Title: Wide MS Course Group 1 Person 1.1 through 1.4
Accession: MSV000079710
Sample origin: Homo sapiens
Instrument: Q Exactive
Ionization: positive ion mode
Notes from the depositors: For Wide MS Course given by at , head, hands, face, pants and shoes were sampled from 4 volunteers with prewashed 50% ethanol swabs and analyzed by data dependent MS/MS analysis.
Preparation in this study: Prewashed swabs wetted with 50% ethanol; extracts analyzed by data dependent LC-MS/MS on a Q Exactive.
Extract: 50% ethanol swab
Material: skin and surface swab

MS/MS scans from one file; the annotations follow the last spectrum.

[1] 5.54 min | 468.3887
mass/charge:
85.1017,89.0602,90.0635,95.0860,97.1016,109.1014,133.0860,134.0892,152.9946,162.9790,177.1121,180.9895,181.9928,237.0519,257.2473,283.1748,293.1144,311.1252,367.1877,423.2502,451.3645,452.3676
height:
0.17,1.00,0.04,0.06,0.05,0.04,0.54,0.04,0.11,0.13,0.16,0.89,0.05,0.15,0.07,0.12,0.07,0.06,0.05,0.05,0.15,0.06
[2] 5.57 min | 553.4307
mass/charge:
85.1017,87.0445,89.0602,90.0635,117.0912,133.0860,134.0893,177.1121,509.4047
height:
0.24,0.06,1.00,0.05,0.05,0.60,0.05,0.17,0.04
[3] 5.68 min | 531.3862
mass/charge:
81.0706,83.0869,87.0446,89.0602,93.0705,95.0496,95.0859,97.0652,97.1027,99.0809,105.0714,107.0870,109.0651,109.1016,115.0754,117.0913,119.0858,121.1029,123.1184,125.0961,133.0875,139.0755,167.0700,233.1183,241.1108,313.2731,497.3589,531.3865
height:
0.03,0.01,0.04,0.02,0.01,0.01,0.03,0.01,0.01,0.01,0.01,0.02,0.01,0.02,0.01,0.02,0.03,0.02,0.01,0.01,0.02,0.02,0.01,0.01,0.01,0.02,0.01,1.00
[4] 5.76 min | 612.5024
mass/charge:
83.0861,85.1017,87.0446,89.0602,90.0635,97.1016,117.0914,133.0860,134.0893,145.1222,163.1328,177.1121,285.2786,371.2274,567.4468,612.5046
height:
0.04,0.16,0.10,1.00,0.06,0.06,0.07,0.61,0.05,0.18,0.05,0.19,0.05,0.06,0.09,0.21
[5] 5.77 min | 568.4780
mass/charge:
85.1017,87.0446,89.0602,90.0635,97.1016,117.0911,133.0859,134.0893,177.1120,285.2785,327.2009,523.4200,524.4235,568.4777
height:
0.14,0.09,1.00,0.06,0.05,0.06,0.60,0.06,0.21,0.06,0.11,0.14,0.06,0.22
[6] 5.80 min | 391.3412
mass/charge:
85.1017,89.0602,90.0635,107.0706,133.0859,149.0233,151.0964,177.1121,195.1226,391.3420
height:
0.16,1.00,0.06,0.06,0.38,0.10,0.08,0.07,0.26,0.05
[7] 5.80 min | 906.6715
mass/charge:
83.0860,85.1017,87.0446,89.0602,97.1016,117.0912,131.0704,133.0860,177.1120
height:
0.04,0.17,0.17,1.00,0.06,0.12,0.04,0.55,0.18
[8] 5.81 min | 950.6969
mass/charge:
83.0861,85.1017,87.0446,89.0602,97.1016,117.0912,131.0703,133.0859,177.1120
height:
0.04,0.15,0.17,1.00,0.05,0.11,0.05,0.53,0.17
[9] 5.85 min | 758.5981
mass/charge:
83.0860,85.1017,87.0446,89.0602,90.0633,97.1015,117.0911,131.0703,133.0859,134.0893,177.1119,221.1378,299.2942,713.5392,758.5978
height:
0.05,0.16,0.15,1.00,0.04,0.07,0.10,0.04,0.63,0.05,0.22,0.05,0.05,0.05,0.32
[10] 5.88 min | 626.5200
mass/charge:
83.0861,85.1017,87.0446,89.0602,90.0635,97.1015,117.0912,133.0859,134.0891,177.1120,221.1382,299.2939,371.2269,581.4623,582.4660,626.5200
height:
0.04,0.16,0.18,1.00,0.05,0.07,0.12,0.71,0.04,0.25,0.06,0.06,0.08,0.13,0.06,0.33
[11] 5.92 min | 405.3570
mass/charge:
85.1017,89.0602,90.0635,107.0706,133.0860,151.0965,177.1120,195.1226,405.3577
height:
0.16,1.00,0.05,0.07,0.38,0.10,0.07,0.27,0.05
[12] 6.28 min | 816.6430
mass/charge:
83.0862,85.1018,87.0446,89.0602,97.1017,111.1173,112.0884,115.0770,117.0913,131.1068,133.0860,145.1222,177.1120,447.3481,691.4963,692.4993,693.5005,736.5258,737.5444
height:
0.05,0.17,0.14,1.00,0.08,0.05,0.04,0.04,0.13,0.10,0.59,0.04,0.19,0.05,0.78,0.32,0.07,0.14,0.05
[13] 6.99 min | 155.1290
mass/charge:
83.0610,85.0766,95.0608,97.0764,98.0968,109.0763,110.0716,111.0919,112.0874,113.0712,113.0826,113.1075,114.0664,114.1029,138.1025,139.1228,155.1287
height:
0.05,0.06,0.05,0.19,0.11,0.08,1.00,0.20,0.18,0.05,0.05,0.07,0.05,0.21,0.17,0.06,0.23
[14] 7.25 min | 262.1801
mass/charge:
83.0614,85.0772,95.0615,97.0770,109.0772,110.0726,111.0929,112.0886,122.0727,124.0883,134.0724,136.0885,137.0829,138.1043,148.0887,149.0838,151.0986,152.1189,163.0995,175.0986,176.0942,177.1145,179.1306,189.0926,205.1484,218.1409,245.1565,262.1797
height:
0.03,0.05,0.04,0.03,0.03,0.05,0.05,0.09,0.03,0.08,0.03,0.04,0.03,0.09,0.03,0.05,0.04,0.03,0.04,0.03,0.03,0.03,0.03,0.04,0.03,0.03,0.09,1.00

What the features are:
1 (468.3887): Ion C24H54NO7+, likely [M+NH4]+ of C24H50O7; structure open. Confidence 0.94.
Fragment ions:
451.3645 C24H51O7+ (loss of NH3)
283.1748 C12H27O7+
257.2473 C16H33O2+
109.1014 C8H13+
97.1016 C7H13+
95.0860 C7H11+
85.1017 C6H13+
Chance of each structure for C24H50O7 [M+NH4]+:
44% Hexaethylene glycol monododecyl ether, CCCCCCCCCCCCOCCOCCOCCOCCOCCOCCO
56% none of these
2 (553.4307): Ion C29H61O9+, likely [M+H]+ of C29H60O9; structure open. Confidence 0.93.
Fragment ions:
509.4047 C27H57O8+ (loss of C2H4O)
177.1121 C8H17O4+
133.0860 C6H13O3+
117.0912 C6H13O2+
89.0602 C4H9O2+
87.0445 C4H7O2+
85.1017 C6H13+
Chance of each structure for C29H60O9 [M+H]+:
36% CCCCCCCCCCCCCOCCOCCOCCOCCOCCOCCOCCOCCO
5% CC(C)CCCCCCCCCCOCCOCCOCCOCCOCCOCCOCCOCCO
59% none of these
3 (531.3862): Ion C27H56NaO8+, likely [M+Na]+ of C27H56O8; structure open. This ion alone may not settle the call.
Fragment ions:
531.3865 C27H56NaO8+ (precursor)
313.2731 C19H37O3+
167.0700 C9H11O3+
139.0755 C8H11O2+
119.0858 C9H11+
117.0913 C6H13O2+
115.0754 C6H11O2+
109.1016 C8H13+
109.0651 C7H9O+
99.0809 C6H11O+
97.0652 C6H9O+
95.0859 C7H11+
95.0496 C6H7O+
93.0705 C7H9+
87.0446 C4H7O2+
81.0706 C6H9+
4 (612.5024): Ion C32H70NO9+, likely [M+NH4]+ of C32H66O9; structure open. Confidence 0.93.
Fragment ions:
612.5046 C32H70NO9+ (precursor)
567.4468 C30H63O9+ (loss of C2H7N)
371.2274 C16H35O9+
285.2786 C18H37O2+
163.1328 C8H19O3+
145.1222 C8H17O2+
117.0914 C6H13O2+
97.1016 C7H13+
87.0446 C4H7O2+
85.1017 C6H13+
83.0861 C6H11+
Chance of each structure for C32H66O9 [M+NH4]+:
52% CCCCCCCCCCCCCCCCOCCOCCOCCOCCOCCOCCOCCOCCO
48% none of these
5 (568.4780): Ion C30H66NO8+, likely [M+NH4]+ of C30H62O8; structure open. Confidence 0.96.
Fragment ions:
568.4777 C30H66NO8+ (precursor)
523.4200 C28H59O8+ (loss of C2H7N)
327.2009 C14H31O8+
285.2785 C18H37O2+
117.0911 C6H13O2+
97.1016 C7H13+
87.0446 C4H7O2+
85.1017 C6H13+
Chance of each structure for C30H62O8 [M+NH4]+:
60% CCCCCCCCCCCCCCCCOCCOCCOCCOCCOCCOCCOCCO
40% none of these
6 (391.3412): Ion formula C22H47O5+; adduct and structure open.
Fragment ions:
391.3420 C22H47O5+ (precursor)
195.1226 C8H19O5+
151.0964 C6H15O4+
107.0706 C4H11O3+
85.1017 C6H13+
7 (906.6715): Ion C45H96NO16+, likely [M+NH4]+ of C45H92O16; structure open. Confidence 0.93.
Fragment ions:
177.1120 C8H17O4+
133.0860 C6H13O3+
131.0704 C6H11O3+
117.0912 C6H13O2+
97.1016 C7H13+
89.0602 C4H9O2+
87.0446 C4H7O2+
85.1017 C6H13+
83.0860 C6H11+
Chance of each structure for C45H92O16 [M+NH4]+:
22% CCCCCCCCCCCCCCCOCCOCCOCCOCCOCCOCCOCCOCCOCCOCCOCCOCCOCCOCCOCCO
78% none of these
8 (950.6969): Ion C47H100NO17+, likely [M+NH4]+ of C47H96O17; structure open.
Fragment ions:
177.1120 C8H17O4+
133.0859 C6H13O3+
131.0703 C6H11O3+
117.0912 C6H13O2+
97.1016 C7H13+
89.0602 C4H9O2+
87.0446 C4H7O2+
85.1017 C6H13+
83.0861 C6H11+
Chance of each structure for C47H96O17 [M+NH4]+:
29% CCCCCCCCCCCCCCCOCCOCCOCCOCCOCCOCCOCCOCCOCCOCCOCCOCCOCCOCCOCCOCCO
71% none of these
9 (758.5981): Ion C39H84NO12+, likely [M+NH4]+ of C39H80O12; structure open. Confidence 0.95.
Fragment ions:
758.5978 C39H84NO12+ (precursor)
713.5392 C37H77O12+ (loss of C2H7N)
299.2942 C19H39O2+
221.1378 C10H21O5+
177.1119 C8H17O4+
133.0859 C6H13O3+
131.0703 C6H11O3+
117.0911 C6H13O2+
97.1015 C7H13+
89.0602 C4H9O2+
87.0446 C4H7O2+
85.1017 C6H13+
83.0860 C6H11+
Chance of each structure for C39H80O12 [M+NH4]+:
8% CCCCCCCCCCCCOCC(C)OCC(C)OCC(C)OCC(C)OCC(C)OCCOCCOCCOCCOCCOCCO
4% CCCCCCCCCCCCCCCCCOCCOCCOCCOCCOCCOCCOCCOCCOCCOCCOCCO
88% none of these
10 (626.5200): Ion C33H72NO9+, likely [M+NH4]+ of C33H68O9; structure open. Likely class: Organooxygen compounds.
Fragment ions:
626.5200 C33H72NO9+ (precursor)
581.4623 C31H65O9+ (loss of C2H7N)
371.2269 C16H35O9+
299.2939 C19H39O2+
117.0912 C6H13O2+
97.1015 C7H13+
87.0446 C4H7O2+
85.1017 C6H13+
83.0861 C6H11+
Chance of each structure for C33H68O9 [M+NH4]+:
44% CCCCCCCCCCCCCCCCCOCCOCCOCCOCCOCCOCCOCCOCCO
3% CCCCCCCCCCCCCCCOCCOCCOCCOCCOCCOCCOCCOCCOCC
53% none of these
11 (405.3570): Ion formula C23H49O5+; adduct and structure open.
Fragment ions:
405.3577 C23H49O5+ (precursor)
195.1226 C8H19O5+
151.0965 C6H15O4+
107.0706 C4H11O3+
85.1017 C6H13+
12 (816.6430): Ion C42H90NO13+, likely [M+NH4]+ of C42H86O13; structure open.
Fragment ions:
447.3481 C28H47O4+
177.1120 C8H17O4+
145.1222 C8H17O2+
133.0860 C6H13O3+
131.1068 C7H15O2+
117.0913 C6H13O2+
111.1173 C8H15+
97.1017 C7H13+
89.0602 C4H9O2+
87.0446 C4H7O2+
85.1018 C6H13+
83.0862 C6H11+
Chance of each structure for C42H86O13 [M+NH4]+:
30% CCCCCCCCCCCCCCCCCCOCCOCCOCCOCCOCCOCCOCCOCCOCCOCCOCCOCCO
70% none of these
13 (155.1290): Ion C7H15N4+, likely [M+H]+ of C7H14N4; structure open.
Fragment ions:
155.1287 C7H15N4+ (precursor)
138.1025 C7H12N3+ (loss of NH3)
114.1029 C5H12N3+ (loss of C2H3N)
113.1075 C6H13N2+ (loss of CH2N2)
113.0826 C4H9N4+ (loss of C3H6)
112.0874 C5H10N3+ (loss of C2H5N)
111.0919 C6H11N2+ (loss of CH4N2)
110.0716 C5H8N3+ (loss of C2H7N)
109.0763 C6H9N2+ (loss of CH6N2)
98.0968 C6H12N+ (loss of CH3N3)
97.0764 C5H9N2+ (loss of C2H6N2)
95.0608 C5H7N2+ (loss of C2H8N2)
85.0766 C4H9N2+ (loss of C3H6N2)
83.0610 C4H7N2+ (loss of C3H8N2)
14 (262.1801): Ion formula C16H24NO2+; adduct and structure open. Confidence 0.93.
Fragment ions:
262.1797 C16H24NO2+ (precursor)
179.1306 C11H17NO+•
175.0986 C11H13NO+•
163.0995 C10H13NO+•
151.0986 C9H13NO+•
149.0838 C9H11NO+•
148.0887 C10H12O+•
137.0829 C8H11NO+•
136.0885 C9H12O+•
134.0724 C9H10O+•
122.0727 C8H10O+•
